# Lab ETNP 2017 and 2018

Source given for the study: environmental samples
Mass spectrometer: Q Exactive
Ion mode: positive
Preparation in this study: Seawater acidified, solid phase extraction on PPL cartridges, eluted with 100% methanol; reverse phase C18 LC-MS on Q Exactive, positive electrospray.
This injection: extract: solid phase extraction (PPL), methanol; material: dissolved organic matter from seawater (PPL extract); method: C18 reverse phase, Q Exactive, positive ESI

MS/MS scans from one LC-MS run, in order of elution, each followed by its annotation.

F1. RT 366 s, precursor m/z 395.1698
VERY STRONG, 60-100%: 229.1223 [C15H17O2+]; 271.1328 [C17H19O3+]; 299.1277 [C18H19O4+ loss of C2H8O4]; 317.1387 [C18H21O5+ loss of C2H6O3]; 331.1539 [C19H23O5+ loss of CH2O2 + H2O]; 377.1604 [C20H25O7+ loss of H2O]; 395.1707 [C20H27O8+ (precursor)]
STRONG, 25-60%: 215.1069 [C14H15O2+]; 257.1171 [C16H17O3+]; 289.1435 [C17H21O4+]; 345.1335 [C19H21O6+ loss of CH6O2]; 349.1651 [C19H25O6+ loss of CH2O2]; 359.1488 [C20H23O6+ loss of 2 H2O]; 363.1463
ID: Ion formula C20H27O8+; adduct and structure open.

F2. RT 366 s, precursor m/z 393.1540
VERY STRONG, 60-100%: 393.1530 [C20H25O8+ (precursor)]
STRONG, 25-60%: 375.1441 [C20H23O7+ loss of H2O]
MEDIUM, 5-25%: 227.1066 [C15H15O2+]; 241.1227 [C16H17O2+]; 255.1017 [C16H15O3+]; 255.1382 [C17H19O2+]; 269.1172 [C17H17O3+]; 273.1122 [C16H17O4+]; 287.1282 [C17H19O4+]; 297.1121 [C18H17O4+ loss of C2H8O4]; 315.1229 [C18H19O5+ loss of C2H6O3]; 329.1396; 333.1340 [C18H21O6+ loss of C2H4O2]; 361.1273 [C19H21O7+ loss of CH4O]
ID: Ion formula C20H25O8+; adduct and structure open.

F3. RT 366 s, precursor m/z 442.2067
VERY STRONG, 60-100%: 329.1382 [C19H21O5+]; 347.1493 [C19H23O6+ loss of C2H9NO3]; 407.1705 [C21H27O8+ loss of H2O + NH3]
STRONG, 25-60%: 287.1277; 301.1436 [C18H21O4+]; 315.1228 [C18H19O5+]; 347.1118 [C18H19O7+ loss of C3H13NO2]; 361.1653 [C20H25O6+ loss of CH7NO3]; 365.1601 [C19H25O7+ loss of C2H7NO2]; 375.1443 [C20H23O7+ loss of CH9NO2]; 379.1785; 389.1596 [C21H25O7+ loss of 2 H2O + NH3]; 393.1601; 425.1910
ID: Ion C21H32NO9+, likely [M+NH4]+ of C21H28O9; structure open.

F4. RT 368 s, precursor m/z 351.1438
VERY STRONG, 60-100%: 351.1435 [C18H23O7+ (precursor)]
STRONG, 25-60%: 203.1066 [C13H15O2+]; 217.1218 [C14H17O2+]; 227.1070 [C15H15O2+]; 231.1014 [C14H15O3+]; 245.1172 [C15H17O3+]; 273.1123 [C16H17O4+ loss of C2H6O3]; 273.1484 [C17H21O3+ loss of CH2O4]; 287.1278 [C17H19O4+ loss of CH2O2 + H2O]; 287.1639; 291.1231 [C16H19O5+ loss of C2H4O2]; 305.1384 [C17H21O5+ loss of CH2O2]; 333.1327 [C18H21O6+ loss of H2O]; 333.1702
ID: Ion formula C18H23O7+; adduct and structure open.

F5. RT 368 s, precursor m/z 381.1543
VERY STRONG, 60-100%: 257.1172 [C16H17O3+]; 303.1227 [C17H19O5+ loss of C2H6O3]; 363.1435 [C19H23O7+ loss of H2O]; 381.1540 [C19H25O8+ (precursor)]
STRONG, 25-60%: 173.0962 [C12H13O+]; 215.1069 [C14H15O2+]; 229.1223 [C15H17O2+]; 243.1015 [C15H15O3+]; 275.1278 [C16H19O4+]; 285.1118 [C17H17O4+ loss of C2H8O4]; 317.1386 [C18H21O5+ loss of CH2O2 + H2O]; 321.1336 [C17H21O6+ loss of C2H4O2]; 335.1493 [C18H23O6+ loss of CH2O2]; 349.1334
ID: Ion formula C19H25O8+; adduct and structure open.

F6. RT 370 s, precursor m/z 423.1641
VERY STRONG, 60-100%: 423.1638 [C21H27O9+ (precursor)]
STRONG, 25-60%: 285.1123 [C17H17O4+]; 299.1277 [C18H19O4+]; 345.1338 [C19H21O6+ loss of C2H6O3]
MEDIUM, 5-25%: 239.1070 [C16H15O2+]; 253.1230 [C17H17O2+]; 257.1169 [C16H17O3+]; 271.1329 [C17H19O3+]; 303.1232 [C17H19O5+]; 317.1389 [C18H21O5+]; 327.1227 [C19H19O5+ loss of C2H8O4]; 363.1442 [C19H23O7+ loss of C2H4O2]; 391.1367; 405.1491
ID: Ion formula C21H27O9+; adduct and structure open.

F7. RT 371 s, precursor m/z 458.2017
VERY STRONG, 60-100%: 317.1383 [C18H21O5+]; 331.1175 [C18H19O6+]; 345.1331 [C19H21O6+]; 363.1439 [C19H23O7+ loss of C2H9NO3]; 391.1388 [C20H23O8+ loss of CH9NO2]; 405.1502; 409.1505 [C20H25O9+ loss of CH7NO]; 423.1650 [C21H27O9+ loss of H2O + NH3]
STRONG, 25-60%: 215.1064 [C14H15O2+]; 285.1121; 303.1225; 349.1277 [C18H21O7+]; 373.1280 [C20H21O7+ loss of CH11NO3]; 377.1612
ID: Ion C21H32NO10+, likely [M+NH4]+ of C21H28O10; structure open.

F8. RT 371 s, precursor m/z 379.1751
VERY STRONG, 60-100%: 301.1436 [C18H21O4+ loss of C2H6O3]; 315.1590 [C19H23O4+ loss of CH2O2 + H2O]; 361.1652 [C20H25O6+ loss of H2O]; 379.1770 [C20H27O7+ (precursor)]
STRONG, 25-60%: 213.0910 [C14H13O2+]; 227.1070 [C15H15O2+]; 241.1224 [C16H17O2+]; 255.1380 [C17H19O2+]; 273.1123 [C16H17O4+]; 273.1486 [C17H21O3+]; 283.1331 [C18H19O3+ loss of C2H8O4]; 329.1391 [C19H21O5+ loss of CH6O2]; 333.1700 [C19H25O5+ loss of CH2O2]; 347.1126
ID: Ion C20H27O7+, likely [M+H]+ of C20H26O7; structure open.

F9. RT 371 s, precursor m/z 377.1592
VERY STRONG, 60-100%: 377.1592 [C20H25O7+ (precursor)]
STRONG, 25-60%: 271.1331 [C17H19O3+]; 299.1281 [C18H19O4+ loss of C2H6O3]; 313.1434 [C19H21O4+ loss of CH2O2 + H2O]; 331.1538 [C19H23O5+ loss of CH2O2]; 359.1489 [C20H23O6+ loss of H2O]
MEDIUM, 5-25%: 211.1118 [C15H15O+]; 229.1219 [C15H17O2+]; 239.1071 [C16H15O2+]; 253.1226 [C17H17O2+]; 257.1167 [C16H17O3+]; 285.1490 [C18H21O3+ loss of C2H4O4]; 317.1396; 345.1357
ID: Ion formula C20H25O7+; adduct and structure open.

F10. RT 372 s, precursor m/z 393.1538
VERY STRONG, 60-100%: 393.1530 [C20H25O8+ (precursor)]
MEDIUM, 5-25%: 227.1070 [C15H15O2+]; 241.1222 [C16H17O2+]; 255.1016 [C16H15O3+]; 255.1378 [C17H19O2+]; 269.1175 [C17H17O3+]; 269.1535 [C18H21O2+]; 287.1280 [C17H19O4+]; 301.1436 [C18H21O4+ loss of C2H4O4]; 315.1228 [C18H19O5+ loss of C2H6O3]; 315.1591 [C19H23O4+ loss of CH2O4]; 329.1386 [C19H21O5+ loss of CH2O2 + H2O]; 375.1435 [C20H23O7+ loss of H2O]; 375.1813
ID: Ion formula C20H25O8+; adduct and structure open.

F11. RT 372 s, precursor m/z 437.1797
VERY STRONG, 60-100%: 211.1120 [C15H15O+]; 239.1072 [C16H15O2+]; 253.1221 [C17H17O2+]; 267.1380 [C18H19O2+]; 281.1173; 295.1329 [C19H19O3+]; 299.1275 [C18H19O4+]; 313.1430 [C19H21O4+]; 341.1385 [C20H21O5+ loss of C2H8O4]; 359.1496 [C20H23O6+ loss of C2H6O3]; 373.1666; 387.1437 [C21H23O7+ loss of CH6O2]; 405.1601; 419.1723
ID: Ion C22H29O9+, likely [M+H]+ of C22H28O9; structure open.

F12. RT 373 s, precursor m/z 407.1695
VERY STRONG, 60-100%: 407.1699 [C21H27O8+ (precursor)]
STRONG, 25-60%: 283.1330 [C18H19O3+]; 301.1435 [C18H21O4+]; 329.1386 [C19H21O5+ loss of C2H6O3]; 389.1587 [C21H25O7+ loss of H2O]
MEDIUM, 5-25%: 227.1065 [C15H15O2+]; 241.1224 [C16H17O2+]; 255.1382 [C17H19O2+]; 269.1174 [C17H17O3+]; 287.1281 [C17H19O4+]; 311.1277 [C19H19O4+ loss of C2H8O4]; 343.1540 [C20H23O5+ loss of CH2O2 + H2O]; 357.1334 [C20H21O6+ loss of CH6O2]; 375.1466
ID: Ion formula C21H27O8+; adduct and structure open.

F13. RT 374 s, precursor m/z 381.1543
VERY STRONG, 60-100%: 303.1227 [C17H19O5+ loss of C2H6O3]; 381.1533 [C19H25O8+ (precursor)]
STRONG, 25-60%: 171.1167 [C13H15+]; 201.0908 [C13H13O2+]; 215.1069 [C14H15O2+]; 229.1222 [C15H17O2+]; 243.1014 [C15H15O3+]; 257.1173 [C16H17O3+]; 261.1120 [C15H17O4+]; 275.1279 [C16H19O4+]; 285.1120 [C17H17O4+ loss of C2H8O4]; 317.1383 [C18H21O5+ loss of CH2O2 + H2O]; 331.1175 [C18H19O6+ loss of CH6O2]; 363.1432 [C19H23O7+ loss of H2O]
ID: Ion formula C19H25O8+; adduct and structure open.

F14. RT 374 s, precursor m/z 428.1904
VERY STRONG, 60-100%: 333.1331 [C18H21O6+ loss of C2H9NO3]; 379.1378 [C19H23O8+ loss of CH7NO]; 393.1540 [C20H25O8+ loss of H2O + NH3]
STRONG, 25-60%: 273.1122; 287.1277 [C17H19O4+]; 301.1068 [C17H17O5+]; 305.1383 [C17H21O5+]; 315.1225 [C18H19O5+]; 347.1489 [C19H23O6+ loss of CH7NO3]; 351.1439 [C18H23O7+ loss of C2H7NO2]; 361.1279 [C19H21O7+ loss of CH9NO2]; 365.1594 [C19H25O7+ loss of CH5NO2]; 375.1432 [C20H23O7+ loss of 2 H2O + NH3]; 411.1651 [C20H27O9+ loss of NH3]
ID: Ion formula C20H30NO9+; adduct and structure open.

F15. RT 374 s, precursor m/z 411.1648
VERY STRONG, 60-100%: 273.1122 [C16H17O4+]; 287.1278 [C17H19O4+]; 315.1226 [C18H19O5+ loss of C2H8O4]; 333.1335 [C18H21O6+ loss of C2H6O3]; 411.1661 [C20H27O9+ (precursor)]
STRONG, 25-60%: 173.0960 [C12H13O+]; 227.1069 [C15H15O2+]; 231.1016 [C14H15O3+]; 245.1169 [C15H17O3+]; 255.1018; 305.1385 [C17H21O5+]; 361.1281 [C19H21O7+ loss of CH6O2]; 379.1380 [C19H23O8+ loss of CH4O]; 393.1505
ID: Ion formula C20H27O9+; adduct and structure open.

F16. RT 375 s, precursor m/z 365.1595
VERY STRONG, 60-100%: 287.1279 [C17H19O4+ loss of C2H6O3]; 365.1594 [C19H25O7+ (precursor)]
STRONG, 25-60%: 171.1168 [C13H15+]; 199.1115 [C14H15O+]; 213.1273 [C15H17O+]; 227.1072 [C15H15O2+]; 241.1223 [C16H17O2+]; 245.1170 [C15H17O3+]; 259.1329 [C16H19O3+]; 269.1172 [C17H17O3+ loss of C2H8O4]; 301.1436 [C18H21O4+ loss of CH2O2 + H2O]; 305.1390 [C17H21O5+ loss of C2H4O2]; 319.1544 [C18H23O5+ loss of CH2O2]; 347.1491 [C19H23O6+ loss of H2O]
ID: Ion formula C19H25O7+; adduct and structure open.

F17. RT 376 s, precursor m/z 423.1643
VERY STRONG, 60-100%: 423.1639 [C21H27O9+ (precursor)]
STRONG, 25-60%: 299.1279 [C18H19O4+]; 345.1332 [C19H21O6+ loss of C2H6O3]
MEDIUM, 5-25%: 215.1072 [C14H15O2+]; 239.1073 [C16H15O2+]; 257.1174 [C16H17O3+]; 267.1018; 271.1330 [C17H19O3+]; 285.1122 [C17H17O4+]; 317.1384 [C18H21O5+]; 327.1225 [C19H19O5+ loss of C2H8O4]; 327.1589 [C20H23O4+ loss of CH4O5]; 363.1449 [C19H23O7+ loss of C2H4O2]; 391.1362
ID: Ion formula C21H27O9+; adduct and structure open.

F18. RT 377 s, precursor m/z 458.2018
VERY STRONG, 60-100%: 257.1173; 317.1383 [C18H21O5+]; 331.1172 [C18H19O6+]; 345.1332 [C19H21O6+]; 363.1438 [C19H23O7+ loss of C2H9NO3]; 391.1372; 409.1500 [C20H25O9+ loss of CH7NO]; 423.1647 [C21H27O9+ loss of H2O + NH3]
STRONG, 25-60%: 285.1119; 303.1226; 349.1277 [C18H21O7+]; 377.1607; 395.1724; 441.1780
ID: Ion C21H32NO10+, likely [M+NH4]+ of C21H28O10; structure open.

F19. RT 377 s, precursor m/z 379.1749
VERY STRONG, 60-100%: 301.1435 [C18H21O4+ loss of C2H6O3]; 361.1651 [C20H25O6+ loss of H2O]; 379.1765 [C20H27O7+ (precursor)]
STRONG, 25-60%: 227.1072 [C15H15O2+]; 241.1225 [C16H17O2+]; 255.1380 [C17H19O2+]; 259.1330 [C16H19O3+]; 273.1124 [C16H17O4+]; 273.1488 [C17H21O3+]; 283.1331 [C18H19O3+ loss of C2H8O4]; 287.1282 [C17H19O4+ loss of C3H8O3]; 315.1591 [C19H23O4+ loss of CH2O2 + H2O]; 333.1697 [C19H25O5+ loss of CH2O2]; 343.1544 [C20H23O5+ loss of 2 H2O]
ID: Ion formula C20H27O7+; adduct and structure open.

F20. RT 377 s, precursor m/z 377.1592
VERY STRONG, 60-100%: 377.1591 [C20H25O7+ (precursor)]
STRONG, 25-60%: 271.1330 [C17H19O3+]; 299.1281 [C18H19O4+ loss of C2H6O3]; 331.1540 [C19H23O5+ loss of CH2O2]; 359.1490 [C20H23O6+ loss of H2O]
MEDIUM, 5-25%: 211.1114 [C15H15O+]; 225.1272 [C16H17O+]; 243.1375 [C16H19O2+]; 253.1223 [C17H17O2+]; 285.1484 [C18H21O3+ loss of C2H4O4]; 313.1434 [C19H21O4+ loss of CH2O2 + H2O]; 317.1392 [C18H21O5+ loss of C2H4O2]; 341.1380 [C20H21O5+ loss of 2 H2O]; 345.1352
ID: Ion formula C20H25O7+; adduct and structure open.

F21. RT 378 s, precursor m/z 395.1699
VERY STRONG, 60-100%: 271.1329 [C17H19O3+]; 299.1276 [C18H19O4+ loss of C2H8O4]; 317.1385 [C18H21O5+ loss of C2H6O3]; 395.1699 [C20H27O8+ (precursor)]
STRONG, 25-60%: 229.1221 [C15H17O2+]; 243.1018 [C15H15O3+]; 243.1379 [C16H19O2+]; 257.1168 [C16H17O3+]; 275.1277 [C16H19O4+]; 289.1436 [C17H21O4+]; 303.1232 [C17H19O5+ loss of C3H8O3]; 331.1541 [C19H23O5+ loss of CH2O2 + H2O]; 345.1337 [C19H21O6+ loss of CH6O2]; 377.1602 [C20H25O7+ loss of H2O]
ID: Ion formula C20H27O8+; adduct and structure open.

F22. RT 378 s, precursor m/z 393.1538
VERY STRONG, 60-100%: 393.1526 [C20H25O8+ (precursor)]
MEDIUM, 5-25%: 227.1072 [C15H15O2+]; 241.1224 [C16H17O2+]; 255.1381 [C17H19O2+]; 269.1173 [C17H17O3+]; 269.1537 [C18H21O2+]; 287.1281 [C17H19O4+]; 297.1122 [C18H17O4+ loss of C2H8O4]; 297.1488 [C19H21O3+ loss of CH4O5]; 315.1230 [C18H19O5+ loss of C2H6O3]; 333.1342 [C18H21O6+ loss of C2H4O2]; 347.1487 [C19H23O6+ loss of CH2O2]; 375.1439 [C20H23O7+ loss of H2O]; 375.1819
ID: Ion formula C20H25O8+; adduct and structure open.

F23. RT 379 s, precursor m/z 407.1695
VERY STRONG, 60-100%: 407.1699 [C21H27O8+ (precursor)]
STRONG, 25-60%: 269.1171 [C17H17O3+]; 283.1332 [C18H19O3+]; 301.1439 [C18H21O4+]; 329.1383 [C19H21O5+ loss of C2H6O3]; 389.1571
MEDIUM, 5-25%: 241.1223 [C16H17O2+]; 255.1379 [C17H19O2+]; 311.1276 [C19H19O4+ loss of C2H8O4]; 343.1542 [C20H23O5+ loss of CH2O2 + H2O]; 347.1498 [C19H23O6+ loss of C2H4O2]; 357.1339 [C20H21O6+ loss of CH6O2]; 361.1646 [C20H25O6+ loss of CH2O2]; 375.1466
ID: Ion C21H27O8+, likely [M+H]+ of C21H26O8; structure open.

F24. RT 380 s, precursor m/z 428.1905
VERY STRONG, 60-100%: 333.1331 [C18H21O6+ loss of C2H9NO3]; 361.1280 [C19H21O7+ loss of CH9NO2]; 365.1595 [C19H25O7+ loss of CH5NO2]; 379.1381 [C19H23O8+ loss of CH7NO]; 393.1538 [C20H25O8+ loss of H2O + NH3]
STRONG, 25-60%: 273.1122; 287.1281 [C17H19O4+]; 305.1384 [C17H21O5+]; 315.1224 [C18H19O5+]; 319.1174 [C17H19O6+]; 347.1489 [C19H23O6+ loss of CH7NO3]; 351.1444 [C18H23O7+ loss of C2H7NO2]; 375.1431 [C20H23O7+ loss of 2 H2O + NH3]; 411.1632
ID: Ion C20H30NO9+, likely [M+NH4]+ of C20H26O9; structure open.

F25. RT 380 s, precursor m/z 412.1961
VERY STRONG, 60-100%: 317.1387 [C18H21O5+ loss of C2H9NO3]; 377.1597 [C20H25O7+ loss of H2O + NH3]; 395.1718
STRONG, 25-60%: 229.1224 [C15H17O2+]; 257.1176; 271.1329 [C17H19O3+]; 289.1435 [C17H21O4+]; 299.1280 [C18H19O4+]; 331.1540 [C19H23O5+ loss of CH7NO3]; 335.1496 [C18H23O6+ loss of C2H7NO2]; 345.1336 [C19H21O6+ loss of CH9NO2]; 349.1651 [C19H25O6+ loss of CH5NO2]; 359.1489 [C20H23O6+ loss of 2 H2O + NH3]; 363.1443 [C19H23O7+ loss of CH7NO]
ID: Ion C20H30NO8+, likely [M+NH4]+ of C20H26O8; structure open.

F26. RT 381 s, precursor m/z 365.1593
VERY STRONG, 60-100%: 287.1281 [C17H19O4+ loss of C2H6O3]; 347.1494 [C19H23O6+ loss of H2O]; 365.1591 [C19H25O7+ (precursor)]
STRONG, 25-60%: 199.1116 [C14H15O+]; 227.1066 [C15H15O2+]; 241.1227 [C16H17O2+]; 245.1171 [C15H17O3+]; 259.1330 [C16H19O3+]; 269.1173 [C17H17O3+ loss of C2H8O4]; 301.1437 [C18H21O4+ loss of CH2O2 + H2O]; 305.1385 [C17H21O5+ loss of C2H4O2]; 315.1231 [C18H19O5+ loss of CH6O2]; 319.1541 [C18H23O5+ loss of CH2O2]; 333.1351
ID: Ion formula C19H25O7+; adduct and structure open.

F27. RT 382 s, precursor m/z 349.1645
VERY STRONG, 60-100%: 331.1541 [C19H23O5+ loss of H2O]; 349.1654 [C19H25O6+ (precursor)]
STRONG, 25-60%: 157.1013 [C12H13+]; 183.1167 [C14H15+]; 215.1067 [C14H15O2+]; 225.1273 [C16H17O+]; 229.1222 [C15H17O2+]; 243.1017 [C15H15O3+]; 243.1380 [C16H19O2+]; 257.1537 [C17H21O2+ loss of C2H4O4]; 271.1332 [C17H19O3+ loss of C2H6O3]; 285.1486 [C18H21O3+ loss of CH2O2 + H2O]; 289.1441 [C17H21O4+ loss of C2H4O2]; 303.1589 [C18H23O4+ loss of CH2O2]
ID: Ion formula C19H25O6+; adduct and structure open.

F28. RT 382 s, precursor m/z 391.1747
VERY STRONG, 60-100%: 149.0233 [C8H5O3+]
STRONG, 25-60%: 373.1647 [C21H25O6+ loss of H2O]; 391.1756 [C21H27O7+ (precursor)]
MEDIUM, 5-25%: 225.1274 [C16H17O+]; 267.1386 [C18H19O2+]; 271.1330 [C17H19O3+]; 285.1123 [C17H17O4+]; 285.1484 [C18H21O3+]; 299.1282 [C18H19O4+ loss of C3H8O3]; 313.1438 [C19H21O4+ loss of C2H6O3]; 327.1592 [C20H23O4+ loss of CH2O2 + H2O]; 331.1549 [C19H23O5+ loss of C2H4O2]; 345.1703 [C20H25O5+ loss of CH2O2]; 359.1532
ID: Ion formula C21H27O7+; adduct and structure open.

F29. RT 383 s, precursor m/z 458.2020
VERY STRONG, 60-100%: 345.1335 [C19H21O6+]; 363.1440 [C19H23O7+ loss of C2H9NO3]; 391.1374; 409.1497 [C20H25O9+ loss of CH7NO]; 423.1652 [C21H27O9+ loss of H2O + NH3]
STRONG, 25-60%: 285.1121; 303.1225; 313.1073 [C18H17O5+]; 317.1385 [C18H21O5+]; 331.1176 [C18H19O6+]; 349.1279 [C18H21O7+]; 377.1624; 381.1549 [C19H25O8+ loss of C2H7NO2]; 395.1728
ID: Ion C21H32NO10+, likely [M+NH4]+ of C21H28O10; structure open.

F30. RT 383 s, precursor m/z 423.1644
VERY STRONG, 60-100%: 423.1628 [C21H27O9+ (precursor)]
STRONG, 25-60%: 345.1339 [C19H21O6+ loss of C2H6O3]
MEDIUM, 5-25%: 215.1069 [C14H15O2+]; 239.1069 [C16H15O2+]; 257.1175 [C16H17O3+]; 271.1329 [C17H19O3+]; 285.1123 [C17H17O4+]; 299.1280 [C18H19O4+]; 317.1386 [C18H21O5+]; 327.1223 [C19H19O5+ loss of C2H8O4]; 327.1592 [C20H23O4+ loss of CH4O5]; 331.1180 [C18H19O6+ loss of C3H8O3]; 391.1357; 405.1476
ID: Ion formula C21H27O9+; adduct and structure open.

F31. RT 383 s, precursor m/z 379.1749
VERY STRONG, 60-100%: 301.1437 [C18H21O4+ loss of C2H6O3]; 361.1652 [C20H25O6+ loss of H2O]; 379.1758 [C20H27O7+ (precursor)]
STRONG, 25-60%: 157.1012 [C12H13+]; 213.1270 [C15H17O+]; 227.1068 [C15H15O2+]; 241.1225 [C16H17O2+]; 255.1379 [C17H19O2+]; 273.1124 [C16H17O4+]; 273.1483 [C17H21O3+]; 283.1329 [C18H19O3+ loss of C2H8O4]; 287.1281 [C17H19O4+ loss of C3H8O3]; 315.1593 [C19H23O4+ loss of CH2O2 + H2O]; 329.1387 [C19H21O5+ loss of CH6O2]
ID: Ion formula C20H27O7+; adduct and structure open.

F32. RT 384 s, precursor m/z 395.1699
VERY STRONG, 60-100%: 271.1329 [C17H19O3+]; 299.1280 [C18H19O4+ loss of C2H8O4]; 317.1386 [C18H21O5+ loss of C2H6O3]; 377.1581; 395.1703 [C20H27O8+ (precursor)]
STRONG, 25-60%: 215.1068 [C14H15O2+]; 229.1222 [C15H17O2+]; 243.1384 [C16H19O2+]; 257.1174 [C16H17O3+]; 285.1123 [C17H17O4+]; 289.1437 [C17H21O4+]; 303.1230 [C17H19O5+ loss of C3H8O3]; 331.1540 [C19H23O5+ loss of CH2O2 + H2O]; 345.1339 [C19H21O6+ loss of CH6O2]
ID: Ion formula C20H27O8+; adduct and structure open.

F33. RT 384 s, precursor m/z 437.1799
VERY STRONG, 60-100%: 253.1228 [C17H17O2+]; 271.1331 [C17H19O3+]; 281.1170; 285.1484 [C18H21O3+]; 299.1280 [C18H19O4+]; 313.1436 [C19H21O4+]; 327.1223 [C19H19O5+]; 331.1542 [C19H23O5+]; 341.1387 [C20H21O5+ loss of C2H8O4]; 345.1343 [C19H21O6+ loss of C3H8O3]; 359.1490 [C20H23O6+ loss of C2H6O3]; 387.1437 [C21H23O7+ loss of CH6O2]; 405.1566; 419.1686
ID: Ion C22H29O9+, likely [M+H]+ of C22H28O9; structure open.
